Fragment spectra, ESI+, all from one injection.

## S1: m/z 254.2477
(83.086, 2266) C6H11+ loss of C10H21NO; (97.101, 2208) C7H13+ loss of C9H19NO; (111.117, 615) C8H15+ loss of C8H17NO; (195.113, 648); (212.237, 10000) C14H30N+ loss of C2H2O; (254.248, 6875) precursor
Assignment: Ion formula C16H32NO+; adduct and structure open. Confidence 0.99. Eluted at 5.4 min.
Candidates, with the chance of each: N-[(Z)-tetradec-7-enyl]acetamide, CCCCCCC=CCCCCCCNC(C)=O as [M+H]+ (0.08); N-(3-hydroxytetradecan-2-yl)acetamide, CCCCCCCCCCCC(O)C(C)NC(C)=O as [M+H-H2O]+ (0.06); CC(=O)NCCCCCCCCCCCC(C)(C)O as [M+H-H2O]+ (in silico) (0.05); not listed (0.81)

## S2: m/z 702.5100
(81.070, 1389) C6H9+; (83.086, 851) C6H11+; (85.101, 344); (89.060, 1348); (93.070, 625) C7H9+; (95.086, 1462) C7H11+; (97.101, 892) C7H13+; (107.085, 323); (109.101, 773) C8H13+; (121.101, 1036) C9H13+; (133.086, 792); (135.117, 778) C10H15+; (227.202, 311); (561.488, 10000) C36H65O4+ loss of C2H8NO4P
Assignment: Ion formula C38H73NO8P+; adduct and structure open. Confidence 1.00. Eluted at 5.5 min.

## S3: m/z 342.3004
(81.070, 360); (86.060, 1005) C4H8NO+; (86.097, 687) C5H12N+; (95.086, 638) C7H11+; (97.101, 322); (118.086, 10000) C5H12NO2+; (132.102, 311); (153.977, 397); (324.291, 1168) C20H38NO2+ loss of H2O
Assignment: Likely formula C20H39NO3 ([M+H]+, ion C20H40NO3+). Class: Carboxylic acids and derivatives. Confidence 0.94. Eluted at 5.6 min.

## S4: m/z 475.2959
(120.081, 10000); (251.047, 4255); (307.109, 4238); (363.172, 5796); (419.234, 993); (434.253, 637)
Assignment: Unassigned. Eluted at 5.6 min.

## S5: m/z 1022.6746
(84.045, 2201) C4H6NO+; (86.097, 10000) C5H12N+; (102.055, 1373) C4H8NO2+; (185.165, 1710) C10H21N2O+; (199.181, 3359) C11H23N2O+; (201.123, 2839) C9H17N2O3+; (227.176, 3059) C12H23N2O2+; (229.119, 1500) C10H17N2O4+; (328.186, 2073) C15H26N3O5+; (352.249, 1996); (370.259, 2625) C20H36NO5+; (441.271, 1820) C21H37N4O6+; (483.343, 1151); (671.434, 2507)
Assignment: Likely formula C52H91N7O13 ([M+H]+, ion C52H92N7O13+). Class: Peptidomimetics. Confidence 0.98. Eluted at 5.8 min.
Candidates for C52H91N7O13 [M+H]+, with the chance of each: CC(C)CCCCCCCCCC1CC(=O)NC(CCC(=O)O)C(=O)NC(CC(C)C)C(=O)NC(CC(C)C)C(=O)NC(C(C)C)C(=O)NC(CC(=O)O)C(=O)NC(CC(C)C)C(=O)NC(C(C)C)C(=O)O1 (0.44); CCC(C)CCCCCCCCC1CC(=O)NC(CCC(=O)O)C(=O)NC(CC(C)C)C(=O)NC(CC(C)C)C(=O)NC(C(C)C)C(=O)NC(CC(=O)O)C(=O)NC(CC(C)C)C(=O)NC(C(C)C)C(=O)O1 (0.12); CCCCCCCCCCCCCC1OC(=O)C(CC(C)C)NC(=O)C(CC(C)C)NC(=O)C(CC(=O)O)NC(=O)C(C(C)C)NC(=O)C(CC(C)C)NC(=O)C(C(C)C)NC(=O)C(CCC(=O)O)NC1=O (0.04); not listed (0.40)

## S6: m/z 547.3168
(219.092, 323); (247.087, 10000) C16H11N2O+; (262.074, 419); (263.081, 303); (275.081, 2705) C17H11N2O2+; (291.076, 7915) C17H11N2O3+; (501.314, 379); (529.307, 763) C33H41N2O4+ loss of H2O; (547.317, 3020) precursor
Assignment: Tentative composition C33H43N2O5+. Confidence 0.66. Eluted at 6.2 min.

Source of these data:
The study covers: Pseudomonas, Bacillus
Acquired on: Q Exactive
Study design: Time course of interaction between Pseudomonas and Bacillus in LB medium, sampled at 24, 48, 72 and 96 hours. Cultures include Bacillus strain 3610, Pseudomonas strain 1606, a T6SS-related strain and a triple mutant, plus LB medium controls.
This injection: time: 96 hours; medium: LB
Dataset: Pseud Bac timecourse
